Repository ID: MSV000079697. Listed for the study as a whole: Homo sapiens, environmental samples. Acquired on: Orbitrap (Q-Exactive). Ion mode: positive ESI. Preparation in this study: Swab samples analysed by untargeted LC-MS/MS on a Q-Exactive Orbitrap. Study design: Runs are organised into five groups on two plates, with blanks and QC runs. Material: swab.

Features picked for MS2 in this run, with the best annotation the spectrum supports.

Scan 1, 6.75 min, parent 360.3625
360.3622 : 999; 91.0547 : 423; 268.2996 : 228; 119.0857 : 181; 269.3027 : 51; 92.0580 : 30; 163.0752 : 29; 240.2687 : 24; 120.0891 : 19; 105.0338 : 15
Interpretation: Ion formula C25H46N+; adduct and structure open. Likely class: Benzene and substituted derivatives. Confidence 0.99.
Fragment ions: 91.0547 C7H7+; 119.0857 C9H11+; 240.2687 C16H34N+; 268.2996 C18H38N+ (loss of C7H8); 360.3622 C25H46N+ (precursor)

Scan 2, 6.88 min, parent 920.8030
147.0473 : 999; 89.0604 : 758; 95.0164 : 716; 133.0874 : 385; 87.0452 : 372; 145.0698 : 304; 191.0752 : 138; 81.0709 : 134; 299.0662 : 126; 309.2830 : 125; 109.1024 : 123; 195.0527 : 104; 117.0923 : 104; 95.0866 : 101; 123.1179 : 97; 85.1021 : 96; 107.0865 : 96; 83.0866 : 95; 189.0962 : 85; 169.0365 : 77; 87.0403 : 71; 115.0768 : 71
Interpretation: Unknown.

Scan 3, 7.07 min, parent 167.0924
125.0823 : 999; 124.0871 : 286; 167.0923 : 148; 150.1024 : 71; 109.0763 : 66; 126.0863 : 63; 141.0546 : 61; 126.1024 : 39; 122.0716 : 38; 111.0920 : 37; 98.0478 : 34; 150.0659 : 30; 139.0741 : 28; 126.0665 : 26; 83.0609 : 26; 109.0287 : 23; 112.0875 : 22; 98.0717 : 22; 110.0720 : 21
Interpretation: Ion C7H11N4O+, likely [M+H]+ of C7H10N4O; structure open. Likely class: Organonitrogen compounds. Confidence 0.94.
Structure candidates for C7H10N4O [M+H]+, most likely first: CC(=O)Nc1nc(C)nc(C)n1 (in silico), p=0.06; CC(=O)Nc1nnc(C)c(C)n1 (in silico), p=0.05; N-[6-(methylamino)pyrimidin-4-yl]acetamide, CNc1cc(NC(C)=O)ncn1, p=0.04; none of these, p=0.85
Fragment ions: 109.0763 C6H9N2+ (loss of CH2N2O); 124.0871 C6H10N3+ (loss of HNCO); 125.0823 C5H9N4+ (loss of C2H2O); 167.0923 C7H11N4O+ (precursor)

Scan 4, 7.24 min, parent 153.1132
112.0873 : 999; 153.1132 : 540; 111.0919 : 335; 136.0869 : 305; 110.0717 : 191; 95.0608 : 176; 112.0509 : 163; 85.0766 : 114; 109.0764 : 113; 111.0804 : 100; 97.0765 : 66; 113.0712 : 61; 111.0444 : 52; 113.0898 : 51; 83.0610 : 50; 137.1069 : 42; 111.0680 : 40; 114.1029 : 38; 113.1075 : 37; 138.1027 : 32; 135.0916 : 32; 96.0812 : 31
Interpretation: Ion formula C7H13N4+; adduct and structure open. Confidence 1.00.
Fragment ions: 83.0610 C4H7N2+ (loss of C3H6N2); 85.0766 C4H9N2+ (loss of C3H4N2); 95.0608 C5H7N2+ (loss of C2H6N2); 97.0765 C5H9N2+ (loss of C2H4N2); 109.0764 C6H9N2+ (loss of CH4N2); 110.0717 C5H8N3+ (loss of C2H5N); 111.0919 C6H11N2+ (loss of CH2N2); 112.0873 C5H10N3+ (loss of C2H3N); 136.0869 C7H10N3+ (loss of NH3); 153.1132 C7H13N4+ (precursor)

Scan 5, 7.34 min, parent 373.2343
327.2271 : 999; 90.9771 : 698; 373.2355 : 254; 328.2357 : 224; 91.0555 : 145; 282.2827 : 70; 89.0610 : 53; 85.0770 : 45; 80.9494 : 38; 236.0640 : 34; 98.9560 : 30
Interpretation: Not annotated.

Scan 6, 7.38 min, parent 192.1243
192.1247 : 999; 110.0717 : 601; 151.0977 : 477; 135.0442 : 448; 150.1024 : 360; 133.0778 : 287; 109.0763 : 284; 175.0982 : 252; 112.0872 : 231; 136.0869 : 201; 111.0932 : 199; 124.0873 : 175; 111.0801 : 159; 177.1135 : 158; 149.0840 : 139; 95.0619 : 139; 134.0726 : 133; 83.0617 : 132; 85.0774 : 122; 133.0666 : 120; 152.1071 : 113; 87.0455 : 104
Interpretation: Ion formula C9H14N5+; adduct and structure open. Confidence 0.96.
Fragment ions: 109.0763 C6H9N2+ (loss of C3H5N3); 110.0717 C5H8N3+ (loss of C4H6N2); 112.0872 C5H10N3+ (loss of C4H4N2); 124.0873 C6H10N3+ (loss of C3H4N2); 136.0869 C7H10N3+ (loss of C2H4N2); 150.1024 C8H12N3+ (loss of CH2N2); 151.0977 C7H11N4+ (loss of C2H3N); 175.0982 C9H11N4+ (loss of NH3); 192.1247 C9H14N5+ (precursor)

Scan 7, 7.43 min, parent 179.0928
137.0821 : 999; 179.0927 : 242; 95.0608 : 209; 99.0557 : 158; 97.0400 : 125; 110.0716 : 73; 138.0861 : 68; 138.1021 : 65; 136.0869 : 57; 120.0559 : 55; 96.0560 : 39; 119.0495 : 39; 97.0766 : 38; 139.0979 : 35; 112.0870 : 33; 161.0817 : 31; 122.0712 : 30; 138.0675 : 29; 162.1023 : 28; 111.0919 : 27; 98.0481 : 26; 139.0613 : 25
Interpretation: Ion formula C8H11N4O+; adduct and structure open. Confidence 0.96.
Fragment ions: 95.0608 C5H7N2+ (loss of C3H4N2O); 97.0400 C4H5N2O+ (loss of C4H6N2); 99.0557 C4H7N2O+ (loss of C4H4N2); 110.0716 C5H8N3+ (loss of C3H3NO); 120.0559 C6H6N3+ (loss of C2H5NO); 136.0869 C7H10N3+ (loss of HNCO); 137.0821 C6H9N4+ (loss of C2H2O); 179.0927 C8H11N4O+ (precursor)

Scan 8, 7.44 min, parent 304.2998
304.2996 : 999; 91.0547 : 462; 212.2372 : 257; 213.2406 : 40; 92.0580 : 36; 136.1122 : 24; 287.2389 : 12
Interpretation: Ion formula C21H38N+; adduct and structure open. Confidence 1.00.
Fragment ions: 91.0547 C7H7+; 136.1122 C9H14N+; 212.2372 C14H30N+ (loss of C7H8); 304.2996 C21H38N+ (precursor)

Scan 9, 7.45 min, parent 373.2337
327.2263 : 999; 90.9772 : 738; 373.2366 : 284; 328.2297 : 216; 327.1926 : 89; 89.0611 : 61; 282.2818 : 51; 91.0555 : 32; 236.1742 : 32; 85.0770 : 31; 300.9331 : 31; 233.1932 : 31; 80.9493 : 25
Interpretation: Unassigned.

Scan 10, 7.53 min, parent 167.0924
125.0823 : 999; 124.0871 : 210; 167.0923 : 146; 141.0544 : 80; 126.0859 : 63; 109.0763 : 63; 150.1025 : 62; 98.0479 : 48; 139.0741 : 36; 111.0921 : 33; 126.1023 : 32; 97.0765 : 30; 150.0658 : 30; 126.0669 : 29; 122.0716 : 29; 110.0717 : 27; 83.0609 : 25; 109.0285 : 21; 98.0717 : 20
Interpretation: Ion C7H11N4O+, likely [M+H]+ of C7H10N4O; structure open. Likely class: Organonitrogen compounds. Confidence 0.93.
Structure candidates for C7H10N4O [M+H]+, most likely first: CC(=O)Nc1nc(C)nc(C)n1 (in silico), p=0.06; CC(=O)Nc1nnc(C)c(C)n1 (in silico), p=0.05; N-[6-(methylamino)pyrimidin-4-yl]acetamide, CNc1cc(NC(C)=O)ncn1, p=0.04; none of these, p=0.85
Fragment ions: 109.0763 C6H9N2+ (loss of CH2N2O); 124.0871 C6H10N3+ (loss of HNCO); 125.0823 C5H9N4+ (loss of C2H2O); 167.0923 C7H11N4O+ (precursor)

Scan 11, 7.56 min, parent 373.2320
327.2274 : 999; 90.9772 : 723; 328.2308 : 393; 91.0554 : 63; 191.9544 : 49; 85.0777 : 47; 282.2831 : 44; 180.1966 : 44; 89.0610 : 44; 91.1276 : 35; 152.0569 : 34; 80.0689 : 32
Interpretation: Unassigned.

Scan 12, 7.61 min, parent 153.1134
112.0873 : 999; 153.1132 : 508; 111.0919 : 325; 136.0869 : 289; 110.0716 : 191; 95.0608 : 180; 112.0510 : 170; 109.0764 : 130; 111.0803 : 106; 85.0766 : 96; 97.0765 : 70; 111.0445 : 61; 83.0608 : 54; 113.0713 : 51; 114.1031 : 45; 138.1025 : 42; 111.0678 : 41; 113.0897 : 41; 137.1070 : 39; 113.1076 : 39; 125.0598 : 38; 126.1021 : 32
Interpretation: Ion formula C7H13N4+; adduct and structure open. Confidence 1.00.
Fragment ions: 83.0608 C4H7N2+ (loss of C3H6N2); 85.0766 C4H9N2+ (loss of C3H4N2); 95.0608 C5H7N2+ (loss of C2H6N2); 97.0765 C5H9N2+ (loss of C2H4N2); 109.0764 C6H9N2+ (loss of CH4N2); 110.0716 C5H8N3+ (loss of C2H5N); 111.0919 C6H11N2+ (loss of CH2N2); 112.0873 C5H10N3+ (loss of C2H3N); 114.1031 C5H12N3+ (loss of C2HN); 136.0869 C7H10N3+ (loss of NH3); 153.1132 C7H13N4+ (precursor)

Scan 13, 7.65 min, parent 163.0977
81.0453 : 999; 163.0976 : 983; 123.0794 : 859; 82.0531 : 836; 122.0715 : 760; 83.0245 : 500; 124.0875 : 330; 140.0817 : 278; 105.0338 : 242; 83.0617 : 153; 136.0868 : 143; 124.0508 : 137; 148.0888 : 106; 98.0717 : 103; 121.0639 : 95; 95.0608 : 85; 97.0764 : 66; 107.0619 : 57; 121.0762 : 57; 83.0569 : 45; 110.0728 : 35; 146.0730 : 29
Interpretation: Ion formula C8H11N4+; adduct and structure open. Confidence 1.00.
Fragment ions: 81.0453 C4H5N2+ (loss of C4H6N2); 95.0608 C5H7N2+ (loss of C3H4N2); 97.0764 C5H9N2+ (loss of C3H2N2); 98.0717 C4H8N3+ (loss of C4H3N); 121.0762 C7H9N2+ (loss of CH2N2); 122.0715 C6H8N3+ (loss of C2H3N); 123.0794 C6H9N3+•; 124.0875 C6H10N3+ (loss of C2HN); 136.0868 C7H10N3+ (loss of HCN); 163.0976 C8H11N4+ (precursor)

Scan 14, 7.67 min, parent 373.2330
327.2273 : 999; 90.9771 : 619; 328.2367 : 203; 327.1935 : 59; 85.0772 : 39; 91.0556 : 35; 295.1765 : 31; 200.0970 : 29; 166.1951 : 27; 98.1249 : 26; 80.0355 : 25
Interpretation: Not annotated.

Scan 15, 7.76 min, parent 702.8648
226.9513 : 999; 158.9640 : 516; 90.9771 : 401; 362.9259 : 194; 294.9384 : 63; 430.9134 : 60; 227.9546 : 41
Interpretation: No confident match or formula.

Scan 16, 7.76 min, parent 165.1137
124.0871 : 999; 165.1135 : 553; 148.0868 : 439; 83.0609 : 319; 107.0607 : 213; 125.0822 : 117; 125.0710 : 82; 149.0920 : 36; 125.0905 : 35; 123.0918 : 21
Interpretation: Ion formula C8H13N4+; adduct and structure open. Confidence 1.00.
Fragment ions: 83.0609 C4H7N2+ (loss of C4H6N2); 107.0607 C6H7N2+ (loss of C2H6N2); 124.0871 C6H10N3+ (loss of C2H3N); 125.0822 C5H9N4+ (loss of C3H4); 148.0868 C8H10N3+ (loss of NH3); 165.1135 C8H13N4+ (precursor)

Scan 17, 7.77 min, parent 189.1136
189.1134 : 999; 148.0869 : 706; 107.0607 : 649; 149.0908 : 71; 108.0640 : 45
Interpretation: Ion formula C10H13N4+; adduct and structure open. Confidence 0.99.
Fragment ions: 107.0607 C6H7N2+ (loss of C4H6N2); 148.0869 C8H10N3+ (loss of C2H3N); 189.1134 C10H13N4+ (precursor)

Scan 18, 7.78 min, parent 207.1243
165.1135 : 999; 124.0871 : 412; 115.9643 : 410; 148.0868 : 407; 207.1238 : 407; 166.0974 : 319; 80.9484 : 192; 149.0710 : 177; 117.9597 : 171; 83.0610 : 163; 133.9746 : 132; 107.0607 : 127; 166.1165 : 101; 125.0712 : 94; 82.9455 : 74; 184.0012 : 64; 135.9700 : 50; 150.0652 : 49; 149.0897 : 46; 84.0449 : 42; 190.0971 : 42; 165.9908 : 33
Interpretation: Ion formula C10H15N4O+; adduct and structure open. Confidence 0.95.
Fragment ions: 83.0610 C4H7N2+; 84.0449 C4H6NO+; 107.0607 C6H7N2+; 124.0871 C6H10N3+ (loss of C4H5NO); 125.0712 C6H9N2O+ (loss of C4H6N2); 148.0868 C8H10N3+ (loss of C2H5NO); 149.0710 C8H9N2O+ (loss of C2H6N2); 165.1135 C8H13N4+ (loss of C2H2O); 166.0974 C8H12N3O+ (loss of C2H3N); 190.0971 C10H12N3O+ (loss of NH3); 207.1238 C10H15N4O+ (precursor)

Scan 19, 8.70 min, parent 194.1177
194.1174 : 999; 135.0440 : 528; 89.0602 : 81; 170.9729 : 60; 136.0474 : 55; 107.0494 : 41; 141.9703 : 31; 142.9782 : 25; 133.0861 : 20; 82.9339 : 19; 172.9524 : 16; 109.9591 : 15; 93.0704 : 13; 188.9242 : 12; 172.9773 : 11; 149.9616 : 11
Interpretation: Ion formula C11H16NO2+; adduct and structure open. Confidence 0.99.
Fragment ions: 107.0494 C7H7O+ (loss of C4H9NO); 135.0440 C8H7O2+ (loss of C3H9N); 194.1174 C11H16NO2+ (precursor)

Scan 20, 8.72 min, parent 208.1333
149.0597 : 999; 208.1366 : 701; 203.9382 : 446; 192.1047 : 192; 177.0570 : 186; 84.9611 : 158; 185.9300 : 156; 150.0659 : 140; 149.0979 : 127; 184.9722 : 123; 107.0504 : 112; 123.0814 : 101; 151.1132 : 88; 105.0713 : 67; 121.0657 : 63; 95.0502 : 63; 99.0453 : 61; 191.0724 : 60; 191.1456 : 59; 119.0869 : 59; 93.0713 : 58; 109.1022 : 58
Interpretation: Unknown.

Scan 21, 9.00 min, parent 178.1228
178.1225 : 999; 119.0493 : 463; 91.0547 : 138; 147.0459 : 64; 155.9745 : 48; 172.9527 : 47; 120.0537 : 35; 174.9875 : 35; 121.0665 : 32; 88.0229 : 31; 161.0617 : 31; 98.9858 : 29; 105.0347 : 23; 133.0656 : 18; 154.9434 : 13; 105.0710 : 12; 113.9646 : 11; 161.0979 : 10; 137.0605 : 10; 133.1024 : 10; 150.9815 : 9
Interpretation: Ion formula C11H16NO+; adduct and structure open. Confidence 1.00.
Fragment ions: 91.0547 C7H7+ (loss of C4H9NO); 119.0493 C8H7O+ (loss of C3H9N); 178.1225 C11H16NO+ (precursor)
